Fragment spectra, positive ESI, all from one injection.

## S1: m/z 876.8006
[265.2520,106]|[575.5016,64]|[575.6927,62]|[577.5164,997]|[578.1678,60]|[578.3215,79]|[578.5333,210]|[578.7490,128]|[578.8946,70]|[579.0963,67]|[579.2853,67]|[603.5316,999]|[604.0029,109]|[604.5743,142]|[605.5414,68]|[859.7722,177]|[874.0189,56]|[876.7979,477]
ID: Fragment formulas: 859.7722 C55H103O6+, 265.2520 C18H33O+. triacylglycerol; TG 52:2; C55H102O6; [M+NH4]+. It comes off at 10.6 min.

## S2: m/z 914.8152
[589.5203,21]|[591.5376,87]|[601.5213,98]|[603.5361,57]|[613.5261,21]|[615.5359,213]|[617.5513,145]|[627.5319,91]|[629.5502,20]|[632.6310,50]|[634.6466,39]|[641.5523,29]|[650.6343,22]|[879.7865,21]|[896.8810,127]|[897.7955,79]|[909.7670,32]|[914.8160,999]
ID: Lipid: TG 55:4 (C58H104O6, [M+NH4]+). Sum composition; the individual chains are not resolved. It comes off at 10.6 min.

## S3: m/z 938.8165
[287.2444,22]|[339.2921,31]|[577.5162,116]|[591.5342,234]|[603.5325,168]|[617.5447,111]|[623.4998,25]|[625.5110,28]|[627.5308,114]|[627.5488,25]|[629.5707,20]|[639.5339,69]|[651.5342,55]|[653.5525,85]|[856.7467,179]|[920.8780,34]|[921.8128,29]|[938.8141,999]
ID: Lipid: TG 57:6 (C60H104O6, [M+NH4]+). Sum composition; the individual chains are not resolved. It comes off at 10.5 min.

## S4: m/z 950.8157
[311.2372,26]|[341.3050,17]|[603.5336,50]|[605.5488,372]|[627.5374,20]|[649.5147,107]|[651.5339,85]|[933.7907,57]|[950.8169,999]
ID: Main product ions: 933.7907 C61H105O6+, 651.5339 C43H71O4+, 605.5488 C39H73O4+, 603.5336 C39H71O4+. [M+NH4]+ of TG 58:7, C61H104O6 (rule-based lipid annotation). Only the total of carbons and double bonds is known. It comes off at 10.5 min.

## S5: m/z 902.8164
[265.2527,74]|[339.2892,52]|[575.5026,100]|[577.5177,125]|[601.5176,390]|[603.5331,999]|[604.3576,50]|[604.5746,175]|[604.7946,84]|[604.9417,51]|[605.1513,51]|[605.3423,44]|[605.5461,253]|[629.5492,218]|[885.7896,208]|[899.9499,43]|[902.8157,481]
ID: Level 3: TG 54:3 | C57H104O6 | [M+NH4]+. It comes off at 10.6 min.

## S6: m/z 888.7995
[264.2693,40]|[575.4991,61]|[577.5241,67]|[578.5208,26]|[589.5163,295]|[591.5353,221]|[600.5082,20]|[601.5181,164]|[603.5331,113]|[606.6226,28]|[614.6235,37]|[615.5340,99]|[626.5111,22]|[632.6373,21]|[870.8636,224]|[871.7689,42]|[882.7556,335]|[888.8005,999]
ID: Peaks explained: 615.5340 C40H71O4+, 614.6235 C42H80NO+, 603.5331 C39H71O4+, 601.5181 C39H69O4+, 591.5353 C38H71O4+, 264.2693 C18H34N+. [M+NH4]+ of TG 53:3, C56H102O6 (rule-based lipid annotation). Only the total of carbons and double bonds is known. It comes off at 10.6 min.

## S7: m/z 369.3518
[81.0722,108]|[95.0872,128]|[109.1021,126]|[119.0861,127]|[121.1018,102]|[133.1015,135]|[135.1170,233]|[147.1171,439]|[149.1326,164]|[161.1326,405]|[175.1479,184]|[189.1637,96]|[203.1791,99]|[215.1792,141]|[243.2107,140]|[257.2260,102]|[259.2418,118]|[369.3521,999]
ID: Main product ions: 175.1479 C13H19+, 161.1326 C12H17+, 147.1171 C11H15+, 135.1170 C10H15+. Composition C27H45+; not identified further. Class: Steroids and steroid derivatives. Confidence 1.00. It comes off at 10.6 min.

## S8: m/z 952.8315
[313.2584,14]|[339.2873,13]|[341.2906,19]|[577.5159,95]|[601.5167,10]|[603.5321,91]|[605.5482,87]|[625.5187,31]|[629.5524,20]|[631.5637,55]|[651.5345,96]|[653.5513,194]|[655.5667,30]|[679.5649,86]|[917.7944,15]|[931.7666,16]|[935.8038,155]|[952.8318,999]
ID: triacylglycerol; TG 58:6; C61H106O6; [M+NH4]+. It comes off at 10.6 min.

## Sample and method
Study organism: Homo sapiens/Rattus norvegicus
Method: QTOF positive mode
Data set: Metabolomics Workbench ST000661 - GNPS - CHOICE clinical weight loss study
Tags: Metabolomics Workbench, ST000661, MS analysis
